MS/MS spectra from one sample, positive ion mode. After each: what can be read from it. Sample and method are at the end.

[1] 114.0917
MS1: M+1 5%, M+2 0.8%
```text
69.0702, 1.00 C5H9+ (loss of CH3NO)
70.0655, 0.32 C4H8N+ (loss of C2H4O)
70.0734, 0.52
72.0810, 0.55 C4H10N+ (loss of C2H2O)
80.0580, 0.76
97.0847, 0.52
98.0603, 0.80 C5H8NO+ (loss of CH4)
```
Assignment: Likely formula C6H11NO ([M+H]+, ion C6H12NO+). tR 12.5 min. Collision energy 40.
Possible structures (probability): Caprolactam, OC1=NCCCCC1 as [M+H]+, p=0.19; beta-Homovaline, CC(C)C(N)CC(=O)O as [M+H-H2O]+, p=0.07; other, p=0.74

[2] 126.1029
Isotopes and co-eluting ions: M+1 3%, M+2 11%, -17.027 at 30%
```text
97.0764, 0.06 C5H9N2+ (loss of CH3N)
108.0446, 0.09
109.0764, 1.00 C6H9N2+ (loss of NH3)
126.1027, 0.28 precursor
```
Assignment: The ion is C6H12N3+. Likely class: Organonitrogen compounds. tR 12.6 min. Collision energy 40.

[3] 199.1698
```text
53.9252, 0.06
55.0545, 0.17 C4H7+
69.0701, 1.00 C5H9+
71.0493, 0.08 C4H7O+
74.0965, 0.10
83.0856, 0.11 C6H11+
111.0439, 0.11
111.1172, 0.67 C8H15+ (loss of C4H8O2)
116.9619, 0.16
134.9733, 0.08
158.1544, 0.08
158.9610, 0.81
180.9429, 0.66
199.1686, 0.08 precursor
```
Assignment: The ion is C12H23O2+. tR 12.5 min. Collision energy 40.

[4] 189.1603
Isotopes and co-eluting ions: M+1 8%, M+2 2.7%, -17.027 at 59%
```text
60.0811, 0.27 C3H10N+
84.0810, 1.00 C5H10N+
116.0710, 0.05 C5H10NO2+ (loss of C4H11N)
130.0867, 0.63 C6H12NO2+ (loss of C3H9N)
189.1603, 0.53 precursor
```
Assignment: The ion is C9H21N2O2+. Likely class: Carboxylic acids and derivatives. tR 12.6 min. Collision energy 40.

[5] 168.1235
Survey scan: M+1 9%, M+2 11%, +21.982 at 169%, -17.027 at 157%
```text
71.0857, 0.08 C5H11+ (loss of CH7NO4)
89.0600, 1.00 C4H9O2+ (loss of C2H9NO2)
98.0603, 0.30
107.0702, 0.05 C4H11O3+ (loss of C2H7NO)
123.0115, 0.27
123.0798, 0.05
125.1072, 0.09
133.0861, 0.10 C6H13O3+ (loss of H2O + NH3)
150.0552, 0.15
151.0972, 0.51 C6H15O4+ (loss of NH3)
```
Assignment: The ion is C6H18NO4+. Likely class: Organooxygen compounds. tR 12.5 min. Collision energy 40.

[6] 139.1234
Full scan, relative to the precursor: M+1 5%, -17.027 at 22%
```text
68.9972, 0.02
70.0651, 0.03 C4H8N+ (loss of C4H7N)
98.0966, 0.07 C6H12N+ (loss of C2H3N)
110.8672, 0.02
111.0553, 0.02
111.0923, 0.13 C6H11N2+ (loss of C2H4)
139.1234, 1.00 precursor
```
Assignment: The ion is C8H15N2+. tR 12.6 min. Collision energy 40.

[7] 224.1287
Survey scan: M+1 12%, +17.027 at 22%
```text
58.0655, 0.07 C3H8N+
60.0811, 0.05 C3H10N+
77.0386, 0.03 C6H5+
79.0545, 0.14 C6H7+
91.0545, 0.12 C7H7+
93.0702, 0.45 C7H9+
95.0491, 0.03 C6H7O+
103.0543, 0.02 C8H7+
119.0493, 0.05 C8H7O+
121.0651, 0.18 C8H9O+
149.0237, 0.03
150.0272, 0.05
165.0551, 0.35 C9H9O3+ (loss of C3H9N)
224.1286, 1.00 precursor
```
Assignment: The ion is C12H18NO3+. tR 12.5 min. Collision energy 40.
Possible structures for C12H18NO3 [M]+ (probability): tyrosine betaine, C[N+](C)(C)C(Cc1ccc(O)cc1)C(=O)O, p=0.10; C[N+](C)(C)CC(OC(=O)O)c1ccccc1 (in silico), p=0.05; other, p=0.85

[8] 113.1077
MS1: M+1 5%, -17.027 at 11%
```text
53.0096, 0.10
67.0546, 0.22 C5H7+ (loss of CH6N2)
69.0702, 0.17 C5H9+ (loss of CH4N2)
70.0654, 0.84 C4H8N+ (loss of C2H5N)
71.0494, 0.12
79.0544, 0.31
95.0491, 0.21
96.0811, 1.00 C6H10N+ (loss of NH3)
113.1076, 0.62 precursor
```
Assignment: The ion is C6H13N2+. tR 12.6 min. Collision energy 40.

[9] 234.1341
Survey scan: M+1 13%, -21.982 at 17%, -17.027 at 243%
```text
83.0496, 0.09 C5H7O+
89.0600, 0.06 C4H9O2+
101.0599, 0.06 C5H9O2+
111.0445, 0.30 C6H7O2+
144.9933, 0.07
155.0708, 0.32 C8H11O3+ (loss of C2H9NO2)
173.0812, 0.35 C8H13O4+ (loss of C2H7NO)
178.1227, 0.06
199.0975, 0.04 C10H15O4+ (loss of H2O + NH3)
217.1075, 1.00 C10H17O5+ (loss of NH3)
```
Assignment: The ion is C10H20NO5+. tR 12.5 min. Collision energy 40.

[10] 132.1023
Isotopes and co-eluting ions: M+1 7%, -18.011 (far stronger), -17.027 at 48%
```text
70.0654, 0.25 C4H8N+ (loss of C2H6O2)
88.0757, 0.33 C4H10NO+ (loss of C2H4O)
90.0553, 0.53 C3H8NO2+ (loss of C3H6)
96.0810, 0.48 C6H10N+ (loss of 2 H2O)
114.0915, 0.19 C6H12NO+ (loss of H2O)
132.1020, 1.00 precursor
```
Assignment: Likely formula C6H13NO2 ([M+H]+, ion C6H14NO2+). tR 12.5 min. Collision energy 40.
Possible structures for C6H13NO2 [M+H]+ (probability): 2-amino-5-hydroxyhexan-3-one, CC(O)CC(=O)C(C)N, p=0.14; 4-(2-Hydroxyethyl)morpholine, OCCN1CCOCC1, p=0.05; 4-hydroxy-3-(methylamino)pentan-2-one, CNC(C(C)=O)C(C)O, p=0.04; other, p=0.77

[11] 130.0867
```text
57.0702, 0.20 C4H9+ (loss of C2H3NO2)
74.0966, 0.23 C4H12N+ (loss of C2O2)
84.0448, 1.00 C4H6NO+ (loss of C2H6O)
84.0812, 0.42 C5H10N+ (loss of CH2O2)
88.1122, 0.14
123.0227, 0.09
130.0865, 0.28 precursor
```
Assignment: The ion is C6H12NO2+. May be an in-source fragment. tR 12.5 min. Collision energy 40.

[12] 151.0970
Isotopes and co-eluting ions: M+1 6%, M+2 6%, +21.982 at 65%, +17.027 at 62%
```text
59.0495, 0.06 C3H7O+ (loss of C3H8O3)
67.0547, 0.05 C5H7+ (loss of CH8O4)
73.0649, 0.05 C4H9O+ (loss of C2H6O3)
81.0701, 0.09
89.0600, 1.00 C4H9O2+ (loss of C2H6O2)
91.0547, 0.06
93.0701, 0.22
95.0858, 0.10
105.0702, 0.10
107.0860, 0.15
109.0652, 0.10
109.1015, 0.12
123.0337, 0.08
123.0806, 0.08
123.1170, 0.08
133.1017, 0.11
```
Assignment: Likely formula C6H14O4 ([M+H]+, ion C6H15O4+). Likely class: Organooxygen compounds. tR 12.6 min. Collision energy 40.
Possible structures for C6H14O4 [M+H]+ (probability): Triethylene glycol, OCCOCCOCCO, p=0.52; other, p=0.48

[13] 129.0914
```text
69.0701, 1.00 C5H9+ (loss of C2H4O2)
84.0447, 0.69
```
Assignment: The ion is C7H13O2+. tR 12.6 min. Collision energy 40.
Possible structures for C7H12O2 [M+H]+ (probability): 3-Methyl-3-butenyl acetate, C=C(C)CCOC(C)=O, p=0.09; (2-methylcyclopropyl)methyl acetate, CC(=O)OCC1CC1C, p=0.05; 4-Penten-1-yl acetate, C=CCCCOC(C)=O, p=0.04; 2-methylidene-4-propyl-1,3-dioxolane, C=C1OCC(CCC)O1, p=0.04; 1-cyclopentyloxyethenol, C=C(O)OC1CCCC1, p=0.03; other, p=0.75

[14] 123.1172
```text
64.9196, 0.20
67.0547, 0.31 C5H7+ (loss of C4H8)
79.0545, 0.26 C6H7+ (loss of C3H8)
81.0701, 1.00 C6H9+ (loss of C3H6)
83.0605, 0.33
94.8659, 0.19
95.0861, 0.20 C7H11+ (loss of C2H4)
96.9960, 0.23
100.0246, 0.79
123.1171, 0.58 precursor
```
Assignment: The ion is C9H15+. tR 12.6 min. Collision energy 40.

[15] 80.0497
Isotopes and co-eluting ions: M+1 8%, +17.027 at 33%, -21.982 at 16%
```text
53.0390, 0.02 C4H5+ (loss of HCN)
55.9658, 0.01
63.9981, 0.01
80.0497, 1.00 precursor
```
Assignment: The ion is C5H6N+. tR 12.5 min. Collision energy 40.

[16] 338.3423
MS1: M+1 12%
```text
55.0546, 0.12 C4H7+
57.0703, 0.20 C4H9+
67.0545, 0.08 C5H7+
69.0701, 0.29 C5H9+
71.0858, 0.18 C5H11+
81.0702, 0.14 C6H9+
83.0857, 0.27 C6H11+
85.1015, 0.09 C6H13+
86.0606, 0.06 C4H8NO+
93.0705, 0.08 C7H9+
95.0857, 0.14 C7H11+
97.0649, 0.06 C6H9O+
97.1016, 0.18 C7H13+
100.0758, 0.06 C5H10NO+
107.0855, 0.06 C8H11+
109.1011, 0.09 C8H13+
111.0805, 0.04 C7H11O+
111.1171, 0.07 C8H15+
114.0918, 0.06 C6H12NO+
121.1016, 0.05 C9H13+
123.1169, 0.04 C9H15+
135.1173, 0.07 C10H15+
149.1327, 0.09 C11H17+
303.2231, 0.04
303.3049, 0.14 C22H39+ (loss of H2O + NH3)
314.9293, 0.04
321.3167, 0.20 C22H41O+ (loss of NH3)
338.3423, 1.00 precursor
```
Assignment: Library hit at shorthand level: FA 22:1 amide | C22H43NO | [M+H]+. (fatty acid amide). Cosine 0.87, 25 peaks. tR 12.5 min. Collision energy 40.

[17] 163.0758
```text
57.0703, 0.09
80.9312, 0.04
89.0600, 0.10
95.0493, 0.04 C6H7O+ (loss of C4H4O)
105.0338, 1.00 C7H5O+ (loss of C3H6O)
121.9585, 0.14
135.0444, 0.05 C8H7O2+ (loss of C2H4)
145.0650, 0.06 C10H9O+ (loss of H2O)
163.0755, 0.33 precursor
```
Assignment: The ion is C10H11O2+. Likely class: Benzene and substituted derivatives. tR 12.6 min. Collision energy 40.
Possible structures for C10H10O2 [M+H]+ (probability): Allyl benzoate, C=CCOC(=O)c1ccccc1, p=0.40; Benzoylacetone, CC(=O)CC(=O)c1ccccc1, p=0.19; cyclopropyl benzoate, O=C(OC1CC1)c1ccccc1, p=0.03; other, p=0.38

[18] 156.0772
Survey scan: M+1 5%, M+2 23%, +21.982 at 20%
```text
74.9375, 0.04
83.0605, 0.07 C4H7N2+ (piece *Cc1cnc[nH]1)
95.0606, 0.07 C5H7N2+ (loss of CH3NO2)
110.0715, 1.00 C5H8N3+ histidine immonium
115.9643, 0.11
156.0778, 0.24 precursor
```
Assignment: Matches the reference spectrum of histidine. Formula C6H9N3O2, ion [M+H]+, structure NC(Cc1cnc[nH]1)C(=O)O. Class: Organic acids and derivatives / Carboxylic acids and derivatives. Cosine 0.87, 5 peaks. tR 12.5 min. Collision energy 40.

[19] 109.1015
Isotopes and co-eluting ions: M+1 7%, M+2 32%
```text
55.0547, 0.05 C4H7+ (loss of C4H6)
67.0545, 0.82 C5H7+ (loss of C3H6)
68.0498, 0.25
79.0544, 0.09 C6H7+ (loss of C2H6)
81.0702, 0.27 C6H9+ (loss of C2H4)
92.0501, 0.06
109.1015, 1.00 precursor
```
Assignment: The ion is C8H13+. tR 12.6 min. Collision energy 40.

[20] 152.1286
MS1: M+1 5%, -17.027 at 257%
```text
59.0495, 0.58 C3H7O+ (loss of C3H11NO2)
73.0651, 1.00 C4H9O+ (loss of C2H9NO2)
89.0600, 0.42 C4H9O2+ (loss of C2H9NO)
90.0633, 0.08
107.0495, 0.08
107.0857, 0.05
117.0913, 0.09 C6H13O2+ (loss of H2O + NH3)
124.0764, 0.04
124.0868, 0.07
135.1019, 0.29 C6H15O3+ (loss of NH3)
```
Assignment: Likely formula C6H14O3 ([M+NH4]+, ion C6H18NO3+). Likely class: Organooxygen compounds. tR 12.6 min. Collision energy 40.
Possible structures for C6H14O3 [M+NH4]+ (probability): 2-(2-Ethoxyethoxy)ethanol, CCOCCOCCO, p=0.59; other, p=0.41

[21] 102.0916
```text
54.9288, 0.06
58.0655, 0.27 C3H8N+ (loss of C2H4O)
60.0811, 0.09 C3H10N+ (loss of C2H2O)
63.0847, 0.06
72.0808, 0.08 C4H10N+ (loss of CH2O)
74.0603, 0.29 C3H8NO+ (loss of C2H4)
74.0967, 0.36 C4H12N+ (loss of CO)
84.0448, 0.06
84.0812, 0.11 C5H10N+ (loss of H2O)
102.0915, 1.00 precursor
```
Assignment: The ion is C5H12NO+. tR 12.6 min. Collision energy 40.

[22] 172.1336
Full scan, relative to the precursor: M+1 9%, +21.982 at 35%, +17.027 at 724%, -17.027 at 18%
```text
55.0547, 0.08 C4H7+
59.0495, 0.05 C3H7O+
67.0545, 0.63 C5H7+
81.0702, 0.11 C6H9+ (loss of C3H9NO2)
83.0858, 0.07 C6H11+ (loss of C3H7NO2)
95.0859, 0.10 C7H11+ (loss of C2H7NO2)
109.1015, 1.00 C8H13+ (loss of CH5NO2)
111.0441, 0.06
111.0806, 0.04 C7H11O+ (loss of C2H7NO)
119.0862, 0.08 C9H11+ (loss of 2 H2O + NH3)
126.0922, 0.06
126.1115, 0.21
137.0962, 0.05 C9H13O+ (loss of H2O + NH3)
155.0704, 0.04
155.1070, 0.18 C9H15O2+ (loss of NH3)
```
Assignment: The ion is C9H18NO2+. tR 12.5 min. Collision energy 40.

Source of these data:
Instrument: Thermo Q Exactive HF-X Orbitrap
Sample metadata: method: positive ion data-dependent MS/MS; run type: pooled QC; chromatography: HILIC; SeQuant ZIC- pHILIC (150 x 2.1mm,5um); material: Blood (serum)
Data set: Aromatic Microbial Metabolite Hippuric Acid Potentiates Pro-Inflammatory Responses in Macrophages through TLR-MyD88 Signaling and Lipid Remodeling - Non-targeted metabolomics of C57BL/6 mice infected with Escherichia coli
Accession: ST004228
